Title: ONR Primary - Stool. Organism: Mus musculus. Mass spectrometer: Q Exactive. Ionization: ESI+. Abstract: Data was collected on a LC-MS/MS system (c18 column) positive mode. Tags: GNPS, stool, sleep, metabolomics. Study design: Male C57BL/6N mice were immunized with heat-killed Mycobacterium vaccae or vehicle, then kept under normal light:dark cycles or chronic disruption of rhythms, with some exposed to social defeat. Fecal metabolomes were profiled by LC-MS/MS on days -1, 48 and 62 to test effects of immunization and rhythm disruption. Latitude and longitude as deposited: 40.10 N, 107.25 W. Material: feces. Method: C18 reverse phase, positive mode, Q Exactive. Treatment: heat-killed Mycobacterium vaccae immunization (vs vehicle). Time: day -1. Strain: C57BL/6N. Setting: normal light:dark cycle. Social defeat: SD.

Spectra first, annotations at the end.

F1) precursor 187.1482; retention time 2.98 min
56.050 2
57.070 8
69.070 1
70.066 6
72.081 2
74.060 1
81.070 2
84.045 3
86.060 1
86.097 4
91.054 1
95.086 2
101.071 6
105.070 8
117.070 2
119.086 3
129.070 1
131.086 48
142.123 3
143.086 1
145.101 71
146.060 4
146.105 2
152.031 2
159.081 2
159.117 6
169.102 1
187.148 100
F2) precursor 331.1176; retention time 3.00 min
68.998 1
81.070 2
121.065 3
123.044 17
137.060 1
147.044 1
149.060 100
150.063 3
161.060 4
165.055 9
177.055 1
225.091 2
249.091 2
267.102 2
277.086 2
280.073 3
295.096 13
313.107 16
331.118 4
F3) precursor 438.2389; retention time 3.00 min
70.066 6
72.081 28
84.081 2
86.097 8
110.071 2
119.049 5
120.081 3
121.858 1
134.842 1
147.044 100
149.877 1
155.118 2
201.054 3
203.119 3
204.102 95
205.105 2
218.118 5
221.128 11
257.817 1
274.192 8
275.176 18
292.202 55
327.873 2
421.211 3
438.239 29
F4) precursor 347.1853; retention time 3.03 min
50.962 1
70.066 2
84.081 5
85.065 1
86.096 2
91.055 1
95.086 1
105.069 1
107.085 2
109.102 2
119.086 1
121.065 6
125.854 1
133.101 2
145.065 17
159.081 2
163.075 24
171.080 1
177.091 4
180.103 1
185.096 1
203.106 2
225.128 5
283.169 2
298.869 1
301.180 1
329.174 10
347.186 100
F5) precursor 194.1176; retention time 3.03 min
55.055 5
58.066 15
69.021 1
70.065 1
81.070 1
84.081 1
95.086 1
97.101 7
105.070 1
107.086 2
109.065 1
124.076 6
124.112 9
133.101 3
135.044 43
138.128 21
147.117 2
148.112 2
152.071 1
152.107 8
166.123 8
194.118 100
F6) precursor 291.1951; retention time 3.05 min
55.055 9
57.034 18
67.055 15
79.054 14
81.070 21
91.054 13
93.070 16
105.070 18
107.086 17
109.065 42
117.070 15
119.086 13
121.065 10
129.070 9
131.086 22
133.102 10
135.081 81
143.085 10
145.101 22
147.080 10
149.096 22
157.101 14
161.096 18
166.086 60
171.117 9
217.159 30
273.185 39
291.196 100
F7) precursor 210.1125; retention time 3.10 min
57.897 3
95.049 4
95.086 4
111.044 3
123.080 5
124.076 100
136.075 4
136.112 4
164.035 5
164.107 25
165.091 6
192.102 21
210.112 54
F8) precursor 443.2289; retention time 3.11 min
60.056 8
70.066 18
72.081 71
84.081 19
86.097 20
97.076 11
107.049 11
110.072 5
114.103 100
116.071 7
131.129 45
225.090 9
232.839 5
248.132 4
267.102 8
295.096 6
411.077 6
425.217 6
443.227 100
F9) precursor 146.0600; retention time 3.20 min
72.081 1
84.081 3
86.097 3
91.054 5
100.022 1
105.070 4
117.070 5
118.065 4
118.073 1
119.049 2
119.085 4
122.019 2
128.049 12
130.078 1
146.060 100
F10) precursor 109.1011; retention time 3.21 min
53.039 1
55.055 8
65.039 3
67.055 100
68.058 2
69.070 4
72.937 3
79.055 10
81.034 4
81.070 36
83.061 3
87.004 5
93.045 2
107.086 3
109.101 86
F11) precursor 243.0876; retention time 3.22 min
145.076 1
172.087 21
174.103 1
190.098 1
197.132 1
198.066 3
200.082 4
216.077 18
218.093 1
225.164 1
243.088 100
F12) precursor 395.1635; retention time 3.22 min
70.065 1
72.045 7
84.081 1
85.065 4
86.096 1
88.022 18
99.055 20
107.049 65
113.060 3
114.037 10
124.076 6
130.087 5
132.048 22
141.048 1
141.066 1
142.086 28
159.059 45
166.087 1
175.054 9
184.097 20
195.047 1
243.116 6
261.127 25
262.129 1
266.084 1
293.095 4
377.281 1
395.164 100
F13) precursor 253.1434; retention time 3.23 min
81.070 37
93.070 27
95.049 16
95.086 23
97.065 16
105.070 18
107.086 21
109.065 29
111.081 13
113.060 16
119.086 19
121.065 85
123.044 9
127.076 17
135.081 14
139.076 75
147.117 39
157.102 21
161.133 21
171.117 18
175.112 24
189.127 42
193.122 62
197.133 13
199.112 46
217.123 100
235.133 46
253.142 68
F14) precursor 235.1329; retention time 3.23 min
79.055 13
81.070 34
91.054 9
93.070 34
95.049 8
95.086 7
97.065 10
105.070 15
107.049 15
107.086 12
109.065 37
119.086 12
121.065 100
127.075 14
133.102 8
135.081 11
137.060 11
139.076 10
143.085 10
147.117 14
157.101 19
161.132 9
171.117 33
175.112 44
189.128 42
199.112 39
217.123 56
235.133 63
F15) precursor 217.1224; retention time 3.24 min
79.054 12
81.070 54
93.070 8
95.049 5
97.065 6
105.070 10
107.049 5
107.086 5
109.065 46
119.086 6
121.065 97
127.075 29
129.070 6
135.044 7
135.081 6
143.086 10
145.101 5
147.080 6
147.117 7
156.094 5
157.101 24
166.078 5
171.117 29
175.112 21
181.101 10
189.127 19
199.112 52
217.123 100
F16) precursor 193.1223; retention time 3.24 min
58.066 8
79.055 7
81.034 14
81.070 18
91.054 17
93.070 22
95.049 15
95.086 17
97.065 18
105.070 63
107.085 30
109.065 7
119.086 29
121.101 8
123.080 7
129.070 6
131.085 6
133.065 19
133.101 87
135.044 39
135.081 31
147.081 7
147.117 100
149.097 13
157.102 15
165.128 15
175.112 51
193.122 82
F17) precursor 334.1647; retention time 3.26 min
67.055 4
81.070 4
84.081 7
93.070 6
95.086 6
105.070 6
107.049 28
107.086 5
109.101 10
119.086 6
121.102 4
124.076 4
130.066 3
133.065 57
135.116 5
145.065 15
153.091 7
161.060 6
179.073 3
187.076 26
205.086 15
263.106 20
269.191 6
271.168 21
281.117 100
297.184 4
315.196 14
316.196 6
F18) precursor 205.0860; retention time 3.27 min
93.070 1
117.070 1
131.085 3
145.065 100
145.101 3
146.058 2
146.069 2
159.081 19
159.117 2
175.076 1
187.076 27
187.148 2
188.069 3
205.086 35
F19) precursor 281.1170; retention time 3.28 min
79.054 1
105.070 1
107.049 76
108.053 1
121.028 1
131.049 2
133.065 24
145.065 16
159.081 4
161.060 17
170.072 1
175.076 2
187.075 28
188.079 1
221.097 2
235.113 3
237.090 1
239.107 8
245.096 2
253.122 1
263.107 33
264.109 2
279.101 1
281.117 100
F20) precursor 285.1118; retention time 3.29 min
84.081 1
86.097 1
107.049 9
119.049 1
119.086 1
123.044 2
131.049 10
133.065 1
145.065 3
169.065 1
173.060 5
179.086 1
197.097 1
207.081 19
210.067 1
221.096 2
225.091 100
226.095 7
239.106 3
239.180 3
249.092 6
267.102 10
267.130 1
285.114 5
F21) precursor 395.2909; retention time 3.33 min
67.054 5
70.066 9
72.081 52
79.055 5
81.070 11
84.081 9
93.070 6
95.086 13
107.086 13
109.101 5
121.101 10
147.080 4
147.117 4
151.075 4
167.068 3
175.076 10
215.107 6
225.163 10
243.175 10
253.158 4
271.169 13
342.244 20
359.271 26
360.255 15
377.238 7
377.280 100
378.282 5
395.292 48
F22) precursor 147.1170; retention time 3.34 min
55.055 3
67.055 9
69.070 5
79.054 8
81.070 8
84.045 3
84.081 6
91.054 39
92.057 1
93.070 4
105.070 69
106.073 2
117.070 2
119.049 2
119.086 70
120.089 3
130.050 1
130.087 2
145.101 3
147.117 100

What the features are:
F1 (187.1482): The ion is C14H19+.
Annotated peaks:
57.070: C4H9+
105.070: C8H9+ (C6H10 lost)
119.086: C9H11+ (C5H8 lost)
131.086: C10H11+ (C4H8 lost)
145.101: C11H13+ (C3H6 lost)
159.117: C12H15+ (C2H4 lost)
187.148: precursor
F2 (331.1176): Ion C18H19O6+, likely [M+H]+ of C18H18O6; structure open. Class: Furanoid lignans. Confidence 0.99.
Annotated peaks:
123.044: C7H7O2+
149.060: C9H9O2+
161.060: C10H9O2+
165.055: C9H9O3+
295.096: C18H15O4+ (2 H2O lost)
313.107: C18H17O5+ (H2O lost)
331.118: precursor
Candidates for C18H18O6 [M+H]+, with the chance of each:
3,4-bis[(3,4-dihydroxyphenyl)methyl]oxolan-2-one, O=C1OCC(Cc2ccc(O)c(O)c2)C1Cc1ccc(O)c(O)c1 (13%)
O=C1OCC(Cc2cc(O)cc(O)c2)C1Cc1cc(O)cc(O)c1 (in silico) (6%)
not listed (81%)
F3 (438.2389): C25H31N3O4, [M+H]+: Dicoumaroyl Spermidine or an isomer (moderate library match). O=C(C=Cc1ccc(O)cc1)NCCCCNCCCNC(=O)C=Cc1ccc(O)cc1.
Annotated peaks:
72.081: C4H10N+
119.049: C8H7O+
147.044: C9H7O2+
203.119: C12H15N2O+
204.102: C12H14NO2+
221.128: C12H17N2O2+
274.192: C16H24N3O+
275.176: C16H23N2O2+
292.202: C16H26N3O2+
421.211: C25H29N2O4+ (NH3 lost)
438.239: precursor
F4 (347.1853): Formula only (level 4): ion C20H27O5+; adduct uncertain.
Annotated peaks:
85.065: C5H9O+
91.055: C7H7+
95.086: C7H11+
105.069: C8H9+
107.085: C8H11+
109.102: C8H13+
119.086: C9H11+
121.065: C8H9O+
133.101: C10H13+
145.065: C10H9O+
159.081: C11H11O+
163.075: C10H11O2+
171.080: C12H11O+
177.091: C11H13O2+
185.096: C13H13O+
203.106: C13H15O2+
225.128: C16H17O+
283.169: C19H23O2+ (CH2O2 + H2O lost)
301.180: C19H25O3+ (CH2O2 lost)
329.174: C20H25O4+ (H2O lost)
347.186: precursor
F5 (194.1176): Tentative composition C11H16NO2+.
Annotated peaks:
55.055: C4H7+
58.066: C3H8N+
97.101: C7H13+ (C4H3NO2 lost)
107.086: C8H11+ (C3H5NO2 lost)
124.076: C7H10NO+ (C4H6O lost)
124.112: C8H14N+ (C3H2O2 lost)
133.101: C10H13+ (CH3NO2 lost)
135.044: C8H7O2+ (C3H9N lost)
138.128: C9H16N+ (C2O2 lost)
152.107: C9H14NO+ (C2H2O lost)
166.123: C10H16NO+ (CO lost)
194.118: precursor
F6 (291.1951): The ion is C18H27O3+. Confidence 1.00.
Annotated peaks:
55.055: C4H7+
57.034: C3H5O+
67.055: C5H7+
79.054: C6H7+
81.070: C6H9+
91.054: C7H7+
93.070: C7H9+
105.070: C8H9+
107.086: C8H11+
109.065: C7H9O+
117.070: C9H9+
119.086: C9H11+
121.065: C8H9O+
129.070: C10H9+
131.086: C10H11+
133.102: C10H13+
135.081: C9H11O+
143.085: C11H11+
145.101: C11H13+
147.080: C10H11O+
149.096: C10H13O+
157.101: C12H13+
161.096: C11H13O+
171.117: C13H15+
217.159: C15H21O+ (C3H6O2 lost)
273.185: C18H25O2+ (H2O lost)
291.196: precursor
F7 (210.1125): Ion C11H16NO3+, likely [M+H]+ of C11H15NO3; structure open. Confidence 0.76.
Annotated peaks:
95.049: C6H7O+
123.080: C8H11O+ (C3H5NO2 lost)
124.076: C7H10NO+ (C4H6O2 lost)
136.075: C8H10NO+ (C3H6O2 lost)
164.107: C10H14NO+ (CH2O2 lost)
165.091: C10H13O2+ (CH3NO lost)
192.102: C11H14NO2+ (H2O lost)
210.112: precursor
F8 (443.2289): Ion C23H31N4O5+, likely [M+H]+ of C23H30N4O5; structure open. Confidence 0.96.
Annotated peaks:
70.066: C4H8N+
72.081: C4H10N+
84.081: C5H10N+
86.097: C5H12N+
97.076: C5H9N2+
107.049: C7H7O+
110.072: C5H8N3+
114.103: C5H12N3+
116.071: C5H10NO2+
131.129: C5H15N4+
267.102: C17H15O3+
295.096: C18H15O4+
425.217: C23H29N4O4+ (H2O lost)
443.227: precursor
F9 (146.0600): The ion is C9H8NO+.
Annotated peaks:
91.054: C7H7+ (C2HNO lost)
118.065: C8H8N+ (CO lost)
119.049: C8H7O+ (HCN lost)
128.049: C9H6N+ (H2O lost)
146.060: precursor
F10 (109.1011): The ion is C8H13+. May be an in-source fragment.
Annotated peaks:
55.055: C4H7+ (C4H6 lost)
67.055: C5H7+ (C3H6 lost)
79.055: C6H7+ (C2H6 lost)
81.070: C6H9+ (C2H4 lost)
109.101: precursor
F11 (243.0876): Neutral formula C12H10N4O2 ([M+H]+); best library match lumichrome, SMILES Cc1cc2nc3nc(O)nc(O)c3nc2cc1C.
Annotated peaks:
172.087: C10H10N3+ (C2HNO2 lost)
198.066: C11H8N3O+ (CH3NO lost)
200.082: C11H10N3O+ (HNCO lost)
216.077: C11H10N3O2+ (HCN lost)
243.088: precursor
F12 (395.1635): The ion is C19H27N2O5S+. Confidence 0.91.
Annotated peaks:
72.045: C3H6NO+
85.065: C5H9O+
88.022: C3H6NS+
99.055: C4H7N2O+
107.049: C7H7O+
113.060: C6H9O2+
114.037: C5H8NS+
124.076: C7H10NO+
130.087: C6H12NO2+
132.048: C5H10NOS+
142.086: C7H12NO2+
159.059: C6H11N2OS+
184.097: C9H14NO3+
243.116: C11H19N2O2S+
261.127: C11H21N2O3S+
293.095: C14H17N2O3S+
395.164: precursor
F13 (253.1434): No confident match or formula.
F14 (235.1329): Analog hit: Rupestonic acid | C=C(C(=O)O)C1CCC(C)C2CC(=O)C(C)=C2C1 | [M+H]+ | delta -14.0157 | -CH2. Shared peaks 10, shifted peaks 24. Ion C14H19O3+, neutral C14H18O3. Probably one CH2 fewer (demethylated form or lower homolog); the site is not known. The scaffold is a hypothesis. May be an in-source fragment of F13.
Annotated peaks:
79.055: C6H7+
81.070: C6H9+
91.054: C7H7+
93.070: C7H9+
95.049: C6H7O+
95.086: C7H11+
97.065: C6H9O+
105.070: C8H9+
107.049: C7H7O+
107.086: C8H11+
109.065: C7H9O+
119.086: C9H11+
121.065: C8H9O+
133.102: C10H13+
135.081: C9H11O+
139.076: C8H11O2+ (C6H8O lost)
143.085: C11H11+ (C3H8O3 lost)
147.117: C11H15+ (C3H4O3 lost)
157.101: C12H13+ (C2H6O3 lost)
161.132: C12H17+ (C2H2O3 lost)
171.117: C13H15+ (CH2O2 + H2O lost)
175.112: C12H15O+ (C2H4O2 lost)
189.128: C13H17O+ (CH2O2 lost)
199.112: C14H15O+ (2 H2O lost)
217.123: C14H17O2+ (H2O lost)
235.133: precursor
F15 (217.1224): The ion is C14H17O2+.
Annotated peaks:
79.054: C6H7+
81.070: C6H9+
93.070: C7H9+
95.049: C6H7O+
97.065: C6H9O+
105.070: C8H9+
107.049: C7H7O+
107.086: C8H11+
109.065: C7H9O+
119.086: C9H11+ (C5H6O2 lost)
121.065: C8H9O+ (C6H8O lost)
127.075: C7H11O2+ (C7H6 lost)
129.070: C10H9+ (C4H8O2 lost)
135.044: C8H7O2+ (C6H10 lost)
135.081: C9H11O+ (C5H6O lost)
143.086: C11H11+ (C3H6O2 lost)
145.101: C11H13+ (C3H4O2 lost)
147.080: C10H11O+ (C4H6O lost)
147.117: C11H15+ (C3H2O2 lost)
157.101: C12H13+ (C2H4O2 lost)
171.117: C13H15+ (CH2O2 lost)
175.112: C12H15O+ (C2H2O lost)
181.101: C14H13+ (2 H2O lost)
189.127: C13H17O+ (CO lost)
199.112: C14H15O+ (H2O lost)
217.123: precursor
F16 (193.1223): The ion is C12H17O2+. Confidence 1.00. May be an in-source fragment of F13.
Annotated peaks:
79.055: C6H7+
81.034: C5H5O+
81.070: C6H9+
91.054: C7H7+
93.070: C7H9+
95.049: C6H7O+ (C6H10O lost)
95.086: C7H11+ (C5H6O2 lost)
97.065: C6H9O+ (C6H8O lost)
105.070: C8H9+ (C4H8O2 lost)
107.085: C8H11+ (C4H6O2 lost)
109.065: C7H9O+ (C5H8O lost)
119.086: C9H11+ (C3H6O2 lost)
121.101: C9H13+ (C3H4O2 lost)
123.080: C8H11O+ (C4H6O lost)
129.070: C10H9+ (C2H8O2 lost)
131.085: C10H11+ (C2H6O2 lost)
133.065: C9H9O+ (C3H8O lost)
133.101: C10H13+ (C2H4O2 lost)
135.044: C8H7O2+ (C4H10 lost)
135.081: C9H11O+ (C3H6O lost)
147.081: C10H11O+ (C2H6O lost)
147.117: C11H15+ (CH2O2 lost)
149.097: C10H13O+ (C2H4O lost)
157.102: C12H13+ (2 H2O lost)
165.128: C11H17O+ (CO lost)
175.112: C12H15O+ (H2O lost)
193.122: precursor
F17 (334.1647): Ion C18H24NO5+, likely [M+NH4]+ of C18H20O5; structure open.
Annotated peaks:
67.055: C5H7+
93.070: C7H9+
95.086: C7H11+
105.070: C8H9+
107.049: C7H7O+
107.086: C8H11+
109.101: C8H13+
119.086: C9H11+
133.065: C9H9O+
135.116: C10H15+
145.065: C10H9O+
153.091: C9H13O2+
161.060: C10H9O2+
187.076: C12H11O2+
205.086: C12H13O3+
263.106: C18H15O2+ (H9NO3 lost)
281.117: C18H17O3+ (2 H2O + NH3 lost)
F18 (205.0860): The ion is C12H13O3+.
Annotated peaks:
145.065: C10H9O+ (C2H4O2 lost)
159.081: C11H11O+ (CH2O2 lost)
187.076: C12H11O2+ (H2O lost)
205.086: precursor
F19 (281.1170): The ion is C18H17O3+. Confidence 1.00.
Annotated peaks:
107.049: C7H7O+
133.065: C9H9O+
145.065: C10H9O+
159.081: C11H11O+
161.060: C10H9O2+
187.075: C12H11O2+ (C6H6O lost)
235.113: C17H15O+ (CH2O2 lost)
239.107: C16H15O2+ (C2H2O lost)
263.107: C18H15O2+ (H2O lost)
281.117: precursor
F20 (285.1118): The ion is C17H17O4+. Confidence 1.00.
Annotated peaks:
107.049: C7H7O+
131.049: C9H7O+
173.060: C11H9O2+
207.081: C15H11O+ (C2H6O3 lost)
225.091: C15H13O2+ (C2H4O2 lost)
249.092: C17H13O2+ (2 H2O lost)
267.102: C17H15O3+ (H2O lost)
285.114: precursor
F21 (395.2909): Ion C22H39N2O4+, likely [M+H]+ of C22H38N2O4; structure open. Confidence 0.94.
Annotated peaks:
67.054: C5H7+
70.066: C4H8N+
72.081: C4H10N+
79.055: C6H7+
81.070: C6H9+
84.081: C5H10N+
93.070: C7H9+
95.086: C7H11+
107.086: C8H11+
109.101: C8H13+
121.101: C9H13+
147.117: C11H15+
151.075: C9H11O2+
175.076: C11H11O2+
215.107: C14H15O2+
342.244: C22H32NO2+ (2 H2O + NH3 lost)
359.271: C22H35N2O2+ (2 H2O lost)
360.255: C22H34NO3+ (H2O + NH3 lost)
377.280: C22H37N2O3+ (H2O lost)
395.292: precursor
F22 (147.1170): The ion is C11H15+. May be an in-source fragment.
Annotated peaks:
67.055: C5H7+ (C6H8 lost)
69.070: C5H9+ (C6H6 lost)
79.054: C6H7+ (C5H8 lost)
81.070: C6H9+ (C5H6 lost)
91.054: C7H7+ (C4H8 lost)
93.070: C7H9+ (C4H6 lost)
105.070: C8H9+ (C3H6 lost)
119.086: C9H11+ (C2H4 lost)
147.117: precursor
